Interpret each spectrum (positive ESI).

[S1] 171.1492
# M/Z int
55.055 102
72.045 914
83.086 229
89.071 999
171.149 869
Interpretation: C9H19N2O+; most likely C9H18N2O as [M+H]+. No structure assigned. tR 1072 s.
Structure candidates for C9H18N2O [M+H]+, most likely first: 3-Cyclohexyl-1,1-dimethylurea, CN(C)C(=O)NC1CCCCC1, p=0.28; none of these, p=0.72
Fragment ions: 171.149 = C9H19N2O+ precursor; 89.071 = C3H9N2O+ (C6H10 lost); 83.086 = C6H11+ (C3H8N2O lost); 72.045 = C3H6NO+ (C6H13N lost); 55.055 = C4H7+

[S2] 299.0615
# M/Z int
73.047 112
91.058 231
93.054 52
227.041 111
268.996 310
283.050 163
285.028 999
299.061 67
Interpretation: No confident match or formula. tR 1069 s.

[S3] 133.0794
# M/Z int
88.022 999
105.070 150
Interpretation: C5H13N2S+; most likely C5H12N2S as [M+H]+. No structure assigned. tR 1071 s.
Structure candidates for C5H12N2S [M+H]+, most likely first: Tetramethylthiourea, CN(C)C(=S)N(C)C, p=0.37; N,N'-Diethylthiourea, CCNC(=S)NCC, p=0.19; 3-ethyl-1,1-dimethylthiourea, CCNC(=S)N(C)C, p=0.05; none of these, p=0.39
Fragment ions: 88.022 = C3H6NS+ (C2H7N lost)

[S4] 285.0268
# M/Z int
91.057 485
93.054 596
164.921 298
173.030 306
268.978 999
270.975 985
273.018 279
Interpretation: Unassigned. tR 1069 s.

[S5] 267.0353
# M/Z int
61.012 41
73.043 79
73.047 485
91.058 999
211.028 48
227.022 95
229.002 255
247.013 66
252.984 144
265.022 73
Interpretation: Unknown. tR 1064 s.

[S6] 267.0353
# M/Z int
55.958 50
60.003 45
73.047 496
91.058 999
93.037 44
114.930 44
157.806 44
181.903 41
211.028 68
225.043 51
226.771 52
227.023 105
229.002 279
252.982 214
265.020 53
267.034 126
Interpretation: Unassigned. tR 1070 s.

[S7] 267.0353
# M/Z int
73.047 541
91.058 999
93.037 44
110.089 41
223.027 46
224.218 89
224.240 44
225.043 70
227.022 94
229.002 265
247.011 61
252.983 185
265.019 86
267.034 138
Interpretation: Unknown. tR 1059 s.

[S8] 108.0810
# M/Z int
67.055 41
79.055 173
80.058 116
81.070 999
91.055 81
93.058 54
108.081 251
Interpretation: The ion is C7H10N+. tR 1068 s.
Fragment ions: 108.081 = C7H10N+ precursor; 91.055 = C7H7+ (NH3 lost); 81.070 = C6H9+ (HCN lost); 79.055 = C6H7+ (CH3N lost); 67.055 = C5H7+ (C2H3N lost)

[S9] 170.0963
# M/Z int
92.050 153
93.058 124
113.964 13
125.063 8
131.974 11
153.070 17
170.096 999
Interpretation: The ion is C12H12N+. Class: Benzene and substituted derivatives. tR 1068 s.
Fragment ions: 170.096 = C12H12N+ precursor; 153.070 = C12H9+ (NH3 lost); 93.058 = C6H7N+•; 92.050 = C6H6N+ (C6H6 lost)

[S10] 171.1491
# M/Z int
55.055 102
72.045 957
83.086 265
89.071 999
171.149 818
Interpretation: C9H19N2O+; most likely C9H18N2O as [M+H]+. No structure assigned. tR 1061 s.
Structure candidates for C9H18N2O [M+H]+, most likely first: 3-Cyclohexyl-1,1-dimethylurea, CN(C)C(=O)NC1CCCCC1, p=0.28; none of these, p=0.72
Fragment ions: 171.149 = C9H19N2O+ precursor; 89.071 = C3H9N2O+ (C6H10 lost); 83.086 = C6H11+ (C3H8N2O lost); 72.045 = C3H6NO+ (C6H13N lost); 55.055 = C4H7+

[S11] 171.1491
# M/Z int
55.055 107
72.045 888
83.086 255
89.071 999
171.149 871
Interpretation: C9H19N2O+; most likely C9H18N2O as [M+H]+. No structure assigned. tR 1067 s.
Structure candidates for C9H18N2O [M+H]+, most likely first: 3-Cyclohexyl-1,1-dimethylurea, CN(C)C(=O)NC1CCCCC1, p=0.28; none of these, p=0.72
Fragment ions: 171.149 = C9H19N2O+ precursor; 89.071 = C3H9N2O+ (C6H10 lost); 83.086 = C6H11+ (C3H8N2O lost); 72.045 = C3H6NO+ (C6H13N lost); 55.055 = C4H7+

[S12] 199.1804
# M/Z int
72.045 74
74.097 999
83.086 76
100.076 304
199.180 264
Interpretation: C11H23N2O+; most likely C11H22N2O as [M+H]+. No structure assigned. Class: Organic carbonic acids and derivatives. tR 1061 s.
Structure candidates for C11H22N2O [M+H]+, most likely first: 3-cyclohexyl-1,1-diethylurea, CCN(CC)C(=O)NC1CCCCC1, p=0.20; none of these, p=0.80
Fragment ions: 199.180 = C11H23N2O+ precursor; 100.076 = C5H10NO+ (C6H13N lost); 83.086 = C6H11+; 74.097 = C4H12N+; 72.045 = C3H6NO+

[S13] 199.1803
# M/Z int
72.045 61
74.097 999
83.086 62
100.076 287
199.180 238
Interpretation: C11H23N2O+; most likely C11H22N2O as [M+H]+. No structure assigned. Class: Organic carbonic acids and derivatives. tR 1066 s.
Structure candidates for C11H22N2O [M+H]+, most likely first: 3-cyclohexyl-1,1-diethylurea, CCN(CC)C(=O)NC1CCCCC1, p=0.20; none of these, p=0.80
Fragment ions: 199.180 = C11H23N2O+ precursor; 100.076 = C5H10NO+ (C6H13N lost); 83.086 = C6H11+; 74.097 = C4H12N+; 72.045 = C3H6NO+

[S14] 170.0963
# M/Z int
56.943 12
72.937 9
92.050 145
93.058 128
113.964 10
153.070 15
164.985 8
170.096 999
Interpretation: The ion is C12H12N+. Class: Benzene and substituted derivatives. tR 1063 s.
Fragment ions: 170.096 = C12H12N+ precursor; 153.070 = C12H9+ (NH3 lost); 93.058 = C6H7N+•; 92.050 = C6H6N+ (C6H6 lost)

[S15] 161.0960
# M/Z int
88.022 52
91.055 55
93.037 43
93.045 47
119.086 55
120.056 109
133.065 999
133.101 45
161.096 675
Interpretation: The ion is C11H13O+. tR 1063 s.
Structure candidates for C11H14O2 [M+H-H2O]+, most likely first: 3-(4-ethylphenyl)propanoic Acid, CCc1ccc(CCC(=O)O)cc1, p=0.12; Ethyl 3-phenylpropionate, CCOC(=O)CCc1ccccc1, p=0.06; none of these, p=0.82
Fragment ions: 161.096 = C11H13O+ precursor; 133.101 = C10H13+ (CO lost); 133.065 = C9H9O+ (C2H4 lost); 119.086 = C9H11+ (C2H2O lost); 91.055 = C7H7+ (C4H6O lost)

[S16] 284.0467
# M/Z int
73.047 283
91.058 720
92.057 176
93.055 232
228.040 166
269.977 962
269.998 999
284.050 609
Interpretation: Unassigned. tR 1062 s.

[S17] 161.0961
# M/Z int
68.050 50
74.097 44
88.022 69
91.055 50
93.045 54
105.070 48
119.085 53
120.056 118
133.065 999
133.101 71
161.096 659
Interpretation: The ion is C11H13O+. tR 1057 s.
Structure candidates for C11H14O2 [M+H-H2O]+, most likely first: 3-(4-ethylphenyl)propanoic Acid, CCc1ccc(CCC(=O)O)cc1, p=0.12; Ethyl 3-phenylpropionate, CCOC(=O)CCc1ccccc1, p=0.06; none of these, p=0.82
Fragment ions: 161.096 = C11H13O+ precursor; 133.101 = C10H13+ (CO lost); 133.065 = C9H9O+ (C2H4 lost); 119.085 = C9H11+ (C2H2O lost); 105.070 = C8H9+ (C3H4O lost); 91.055 = C7H7+ (C4H6O lost)

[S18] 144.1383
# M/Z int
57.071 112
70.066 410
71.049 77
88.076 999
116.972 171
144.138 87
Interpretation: C8H18NO+; most likely C8H17NO as [M+H]+. No structure assigned. tR 1069 s.
Fragment ions: 144.138 = C8H18NO+ precursor; 88.076 = C4H10NO+ (C4H8 lost); 71.049 = C4H7O+ (C4H11N lost); 70.066 = C4H8N+ (C4H10O lost); 57.071 = C4H9+ (C4H9NO lost)

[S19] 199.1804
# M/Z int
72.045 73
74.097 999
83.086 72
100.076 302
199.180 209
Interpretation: C11H23N2O+; most likely C11H22N2O as [M+H]+. No structure assigned. Class: Organic carbonic acids and derivatives. tR 1072 s.
Structure candidates for C11H22N2O [M+H]+, most likely first: 3-cyclohexyl-1,1-diethylurea, CCN(CC)C(=O)NC1CCCCC1, p=0.20; none of these, p=0.80
Fragment ions: 199.180 = C11H23N2O+ precursor; 100.076 = C5H10NO+ (C6H13N lost); 83.086 = C6H11+; 74.097 = C4H12N+; 72.045 = C3H6NO+

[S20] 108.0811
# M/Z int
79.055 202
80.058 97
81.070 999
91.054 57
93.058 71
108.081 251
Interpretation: The ion is C7H10N+. tR 1062 s.
Fragment ions: 108.081 = C7H10N+ precursor; 91.054 = C7H7+ (NH3 lost); 81.070 = C6H9+ (HCN lost); 79.055 = C6H7+ (CH3N lost)

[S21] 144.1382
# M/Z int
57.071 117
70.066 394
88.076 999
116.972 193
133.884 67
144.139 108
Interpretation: C8H18NO+; most likely C8H17NO as [M+H]+. No structure assigned. tR 1061 s.
Fragment ions: 144.139 = C8H18NO+ precursor; 88.076 = C4H10NO+ (C4H8 lost); 70.066 = C4H8N+ (C4H10O lost); 57.071 = C4H9+ (C4H9NO lost)

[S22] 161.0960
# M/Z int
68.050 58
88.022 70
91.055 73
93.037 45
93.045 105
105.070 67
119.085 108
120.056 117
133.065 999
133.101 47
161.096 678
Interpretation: The ion is C11H13O+. tR 1068 s.
Structure candidates for C11H14O2 [M+H-H2O]+, most likely first: 3-(4-ethylphenyl)propanoic Acid, CCc1ccc(CCC(=O)O)cc1, p=0.12; Ethyl 3-phenylpropionate, CCOC(=O)CCc1ccccc1, p=0.06; none of these, p=0.82
Fragment ions: 161.096 = C11H13O+ precursor; 133.101 = C10H13+ (CO lost); 133.065 = C9H9O+ (C2H4 lost); 119.085 = C9H11+ (C2H2O lost); 105.070 = C8H9+ (C3H4O lost); 91.055 = C7H7+ (C4H6O lost)

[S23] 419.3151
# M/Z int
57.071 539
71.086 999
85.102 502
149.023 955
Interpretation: No confident match or formula. tR 1066 s.

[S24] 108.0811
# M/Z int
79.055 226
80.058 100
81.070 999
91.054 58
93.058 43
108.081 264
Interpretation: The ion is C7H10N+. tR 1073 s.
Fragment ions: 108.081 = C7H10N+ precursor; 91.054 = C7H7+ (NH3 lost); 81.070 = C6H9+ (HCN lost); 79.055 = C6H7+ (CH3N lost)

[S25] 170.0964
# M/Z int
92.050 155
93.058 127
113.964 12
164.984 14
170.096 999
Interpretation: The ion is C12H12N+. tR 1058 s.
Fragment ions: 170.096 = C12H12N+ precursor; 93.058 = C6H7N+•; 92.050 = C6H6N+ (C6H6 lost)

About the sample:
Organism or sample type: Synechococcus elongatus
Acquired on: Q Exactive HF
Preparation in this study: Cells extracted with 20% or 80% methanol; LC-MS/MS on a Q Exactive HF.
Genotype: cutA deletion
Extract: 20% methanol
Strain: PCC 7942
Title: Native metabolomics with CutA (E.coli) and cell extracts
